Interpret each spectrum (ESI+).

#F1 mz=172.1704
    <mz>57.071</mz><i>4</i> = C4H9+
    <mz>59.050</mz><i>2</i> = C3H7O+
    <mz>60.046</mz><i>6</i> = C2H6NO+
    <mz>67.055</mz><i>11</i> = C5H7+
    <mz>74.098</mz><i>4</i> = C4H12N+
    <mz>81.071</mz><i>2</i> = C6H9+
    <mz>83.087</mz><i>2</i> = C6H11+
    <mz>95.087</mz><i>2</i> = C7H11+
    <mz>109.102</mz><i>19</i> = C8H13+
    <mz>116.108</mz><i>16</i> = C6H14NO+
    <mz>119.086</mz><i>2</i>
    <mz>130.160</mz><i>13</i> = C8H20N+
    <mz>131.086</mz><i>5</i>
    <mz>145.102</mz><i>4</i>
    <mz>148.978</mz><i>2</i>
    <mz>149.941</mz><i>2</i>
    <mz>155.107</mz><i>2</i>
    <mz>172.170</mz><i>100</i> = C10H22NO+ (precursor)
ID: Likely formula C10H21NO ([M+H]+, ion C10H22NO+). RT 9.6 min.
Ranked candidates for C10H21NO [M+H]+: N,N-Dibutylacetamide, CCCCN(CCCC)C(C)=O, p=0.10; not listed, p=0.90

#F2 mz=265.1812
    <mz>69.071</mz><i>62</i> = C5H9+
    <mz>81.071</mz><i>82</i> = C6H9+
    <mz>93.071</mz><i>49</i> = C7H9+
    <mz>95.087</mz><i>87</i> = C7H11+
    <mz>107.086</mz><i>54</i> = C8H11+
    <mz>109.102</mz><i>70</i> = C8H13+
    <mz>121.102</mz><i>73</i>
    <mz>135.118</mz><i>52</i> = C10H15+
    <mz>137.097</mz><i>71</i> = C9H13O+
    <mz>145.102</mz><i>46</i> = C11H13+
    <mz>159.118</mz><i>46</i> = C12H15+
    <mz>191.108</mz><i>49</i> = C12H15O2+
    <mz>205.123</mz><i>64</i> = C13H17O2+
    <mz>219.175</mz><i>50</i> = C15H23O+
    <mz>233.118</mz><i>62</i>
    <mz>234.150</mz><i>98</i>
    <mz>247.171</mz><i>100</i> = C16H23O2+
    <mz>265.182</mz><i>82</i> = C16H25O3+ (precursor)
ID: Composition C16H25O3+; not identified further. RT 9.6 min.

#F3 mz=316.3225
    <mz>57.071</mz><i>10</i> = C4H9+
    <mz>69.071</mz><i>1</i> = C5H9+
    <mz>70.066</mz><i>5</i>
    <mz>71.087</mz><i>7</i> = C5H11+
    <mz>81.071</mz><i>2</i> = C6H9+
    <mz>85.102</mz><i>4</i> = C6H13+
    <mz>88.077</mz><i>15</i>
    <mz>106.087</mz><i>31</i>
    <mz>109.102</mz><i>1</i> = C8H13+
    <mz>111.045</mz><i>1</i>
    <mz>121.102</mz><i>1</i>
    <mz>123.081</mz><i>1</i>
    <mz>249.150</mz><i>2</i>
    <mz>257.129</mz><i>2</i>
    <mz>267.161</mz><i>1</i>
    <mz>271.170</mz><i>1</i>
    <mz>299.165</mz><i>1</i>
    <mz>316.322</mz><i>100</i> = C19H42NO2+ (precursor)
ID: Composition C19H42NO2+; not identified further. RT 9.6 min.

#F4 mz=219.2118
    <mz>67.055</mz><i>29</i> = C5H7+
    <mz>79.055</mz><i>27</i> = C6H7+
    <mz>81.071</mz><i>39</i> = C6H9+
    <mz>93.071</mz><i>45</i> = C7H9+
    <mz>95.087</mz><i>38</i> = C7H11+
    <mz>107.086</mz><i>52</i> = C8H11+
    <mz>121.102</mz><i>100</i>
    <mz>131.086</mz><i>20</i>
    <mz>133.102</mz><i>21</i>
    <mz>135.118</mz><i>66</i> = C10H15+
    <mz>145.102</mz><i>24</i>
    <mz>149.133</mz><i>29</i> = C11H17+
    <mz>159.118</mz><i>37</i>
    <mz>161.097</mz><i>21</i>
    <mz>173.133</mz><i>25</i>
    <mz>179.107</mz><i>30</i>
    <mz>201.128</mz><i>25</i>
    <mz>219.211</mz><i>83</i> = C16H27+ (precursor)
ID: Composition C16H27+; not identified further. RT 9.6 min.

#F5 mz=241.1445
    <mz>69.071</mz><i>34</i> = C5H9+
    <mz>93.071</mz><i>35</i> = C7H9+
    <mz>95.087</mz><i>41</i> = C7H11+
    <mz>107.086</mz><i>45</i> = C8H11+
    <mz>109.066</mz><i>43</i> = C7H9O+
    <mz>121.102</mz><i>100</i>
    <mz>123.081</mz><i>97</i>
    <mz>125.097</mz><i>29</i> = C8H13O+
    <mz>135.118</mz><i>64</i> = C10H15+
    <mz>145.102</mz><i>31</i> = C11H13+
    <mz>149.097</mz><i>44</i> = C10H13O+
    <mz>163.113</mz><i>67</i> = C11H15O+
    <mz>183.103</mz><i>47</i> = C10H15O3+
    <mz>191.107</mz><i>35</i> = C12H15O2+
    <mz>200.202</mz><i>66</i>
    <mz>205.123</mz><i>33</i> = C13H17O2+
    <mz>223.132</mz><i>33</i>
    <mz>241.144</mz><i>31</i> = C13H21O4+ (precursor)
ID: Composition C13H21O4+; not identified further. RT 9.6 min.

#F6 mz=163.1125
    <mz>69.035</mz><i>6</i> = C4H5O+
    <mz>79.055</mz><i>11</i> = C6H7+
    <mz>81.071</mz><i>8</i> = C6H9+
    <mz>91.055</mz><i>11</i> = C7H7+
    <mz>93.071</mz><i>27</i> = C7H9+
    <mz>95.087</mz><i>7</i> = C7H11+
    <mz>105.034</mz><i>20</i> = C7H5O+
    <mz>105.071</mz><i>12</i> = C8H9+
    <mz>107.086</mz><i>59</i> = C8H11+
    <mz>117.071</mz><i>10</i> = C9H9+
    <mz>119.086</mz><i>9</i> = C9H11+
    <mz>121.066</mz><i>9</i> = C8H9O+
    <mz>121.102</mz><i>34</i>
    <mz>135.081</mz><i>17</i>
    <mz>135.117</mz><i>35</i> = C10H15+
    <mz>145.065</mz><i>19</i>
    <mz>145.102</mz><i>30</i> = C11H13+
    <mz>163.112</mz><i>100</i> = C11H15O+ (precursor)
ID: Composition C11H15O+; not identified further. RT 9.6 min.

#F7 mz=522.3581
    <mz>60.082</mz><i>6</i> = C3H10N+
    <mz>67.055</mz><i>3</i>
    <mz>69.071</mz><i>3</i>
    <mz>81.071</mz><i>5</i> = C6H9+
    <mz>83.087</mz><i>3</i>
    <mz>86.097</mz><i>18</i> = C5H12N+
    <mz>93.071</mz><i>3</i>
    <mz>95.087</mz><i>5</i> = C7H11+
    <mz>104.108</mz><i>65</i> = C5H14NO+
    <mz>107.086</mz><i>4</i>
    <mz>109.102</mz><i>4</i>
    <mz>121.102</mz><i>3</i>
    <mz>125.001</mz><i>9</i> = C2H6O4P+
    <mz>133.102</mz><i>3</i>
    <mz>184.074</mz><i>100</i> = C5H15NO4P+
    <mz>185.078</mz><i>3</i>
    <mz>504.349</mz><i>5</i> = C26H51NO6P+
    <mz>522.357</mz><i>18</i> = C26H53NO7P+ (precursor)
ID: [M+H]+ of LPC 18:1, C26H52NO7P (rule-based lipid annotation). RT 9.6 min.

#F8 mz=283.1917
    <mz>69.071</mz><i>42</i> = C5H9+
    <mz>81.071</mz><i>58</i> = C6H9+
    <mz>93.071</mz><i>35</i> = C7H9+
    <mz>95.087</mz><i>60</i> = C7H11+
    <mz>97.066</mz><i>35</i> = C6H9O+
    <mz>107.086</mz><i>44</i> = C8H11+
    <mz>109.102</mz><i>100</i> = C8H13+
    <mz>111.045</mz><i>35</i> = C6H7O2+
    <mz>121.102</mz><i>52</i>
    <mz>123.081</mz><i>43</i>
    <mz>123.118</mz><i>35</i> = C9H15+
    <mz>135.118</mz><i>35</i> = C10H15+
    <mz>137.097</mz><i>58</i> = C9H13O+
    <mz>191.107</mz><i>36</i>
    <mz>219.175</mz><i>37</i> = C15H23O+
    <mz>223.169</mz><i>35</i>
    <mz>247.170</mz><i>67</i> = C16H23O2+
    <mz>265.182</mz><i>43</i> = C16H25O3+
ID: Likely formula C16H26O4 ([M+H]+, ion C16H27O4+). RT 9.7 min.

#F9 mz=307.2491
    <mz>57.071</mz><i>21</i> = C4H9+
    <mz>59.050</mz><i>100</i> = C3H7O+
    <mz>71.087</mz><i>7</i> = C5H11+
    <mz>81.071</mz><i>5</i> = C6H9+
    <mz>89.061</mz><i>17</i> = C4H9O2+
    <mz>91.055</mz><i>5</i> = C7H7+
    <mz>95.086</mz><i>7</i> = C7H11+
    <mz>107.086</mz><i>6</i> = C8H11+
    <mz>109.102</mz><i>6</i> = C8H13+
    <mz>115.113</mz><i>8</i> = C7H15O+
    <mz>117.092</mz><i>5</i> = C6H13O2+
    <mz>121.029</mz><i>10</i>
    <mz>121.102</mz><i>5</i>
    <mz>123.081</mz><i>7</i>
    <mz>133.087</mz><i>5</i>
    <mz>173.154</mz><i>6</i> = C10H21O2+
    <mz>275.202</mz><i>5</i>
    <mz>289.181</mz><i>7</i>
ID: Likely formula C16H34O5 ([M+H]+, ion C16H35O5+). Class: Organooxygen compounds. RT 9.7 min.
Ranked candidates for C16H34O5 [M+H]+: 3-[3-[3-(3-butoxypropoxy)propoxy]propoxy]propan-1-ol, CCCCOCCCOCCCOCCCOCCCO, p=0.23; CCCCOCC(C)OCC(C)OCC(C)OCC(C)O, p=0.14; not listed, p=0.63

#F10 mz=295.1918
    <mz>57.071</mz><i>100</i> = C4H9+
    <mz>69.071</mz><i>53</i> = C5H9+
    <mz>81.071</mz><i>61</i> = C6H9+
    <mz>83.087</mz><i>60</i> = C6H11+
    <mz>85.029</mz><i>81</i> = C4H5O2+
    <mz>93.071</mz><i>48</i> = C7H9+
    <mz>95.087</mz><i>79</i> = C7H11+
    <mz>101.024</mz><i>48</i> = C4H5O3+
    <mz>107.087</mz><i>60</i> = C8H11+
    <mz>109.102</mz><i>75</i> = C8H13+
    <mz>121.102</mz><i>66</i>
    <mz>123.081</mz><i>52</i>
    <mz>133.102</mz><i>57</i>
    <mz>175.113</mz><i>48</i> = C12H15O+
    <mz>193.123</mz><i>44</i> = C12H17O2+
    <mz>196.207</mz><i>79</i>
    <mz>221.118</mz><i>100</i> = C13H17O3+
    <mz>295.192</mz><i>51</i> = C17H27O4+ (precursor)
ID: Composition C17H27O4+; not identified further. RT 9.7 min.

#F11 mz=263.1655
    <mz>67.055</mz><i>26</i> = C5H7+
    <mz>81.071</mz><i>44</i> = C6H9+
    <mz>89.061</mz><i>31</i>
    <mz>93.071</mz><i>33</i> = C7H9+
    <mz>95.050</mz><i>22</i> = C6H7O+
    <mz>95.087</mz><i>46</i> = C7H11+
    <mz>107.086</mz><i>37</i> = C8H11+
    <mz>109.102</mz><i>33</i> = C8H13+
    <mz>119.086</mz><i>29</i> = C9H11+
    <mz>121.102</mz><i>43</i>
    <mz>123.081</mz><i>31</i>
    <mz>133.102</mz><i>28</i>
    <mz>147.118</mz><i>23</i> = C11H15+
    <mz>203.108</mz><i>29</i> = C13H15O2+
    <mz>203.144</mz><i>28</i> = C14H19O+
    <mz>221.154</mz><i>28</i> = C14H21O2+
    <mz>245.155</mz><i>32</i> = C16H21O2+
    <mz>263.166</mz><i>100</i> = C16H23O3+ (precursor)
ID: Composition C16H23O3+; not identified further. RT 9.7 min.

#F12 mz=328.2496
    <mz>67.055</mz><i>48</i> = C5H7+
    <mz>69.071</mz><i>60</i> = C5H9+
    <mz>81.071</mz><i>80</i> = C6H9+
    <mz>83.087</mz><i>65</i> = C6H11+
    <mz>93.071</mz><i>38</i> = C7H9+
    <mz>95.087</mz><i>67</i> = C7H11+
    <mz>97.102</mz><i>47</i> = C7H13+
    <mz>107.086</mz><i>42</i> = C8H11+
    <mz>109.102</mz><i>40</i> = C8H13+
    <mz>121.102</mz><i>100</i>
    <mz>135.118</mz><i>82</i> = C10H15+
    <mz>140.108</mz><i>37</i> = C8H14NO+
    <mz>149.133</mz><i>33</i> = C11H17+
    <mz>158.118</mz><i>99</i> = C8H16NO2+
    <mz>176.129</mz><i>49</i> = C8H18NO3+
    <mz>219.212</mz><i>83</i> = C16H27+
    <mz>237.222</mz><i>61</i> = C16H29O+
    <mz>311.260</mz><i>37</i>
ID: Likely formula C18H33NO4 ([M+H]+, ion C18H34NO4+). RT 9.7 min.

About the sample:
Listed for the study as a whole: Synechococcus, environmental samples
Instrument: Q Exactive
This injection: method: Pos mode, MS2
Study: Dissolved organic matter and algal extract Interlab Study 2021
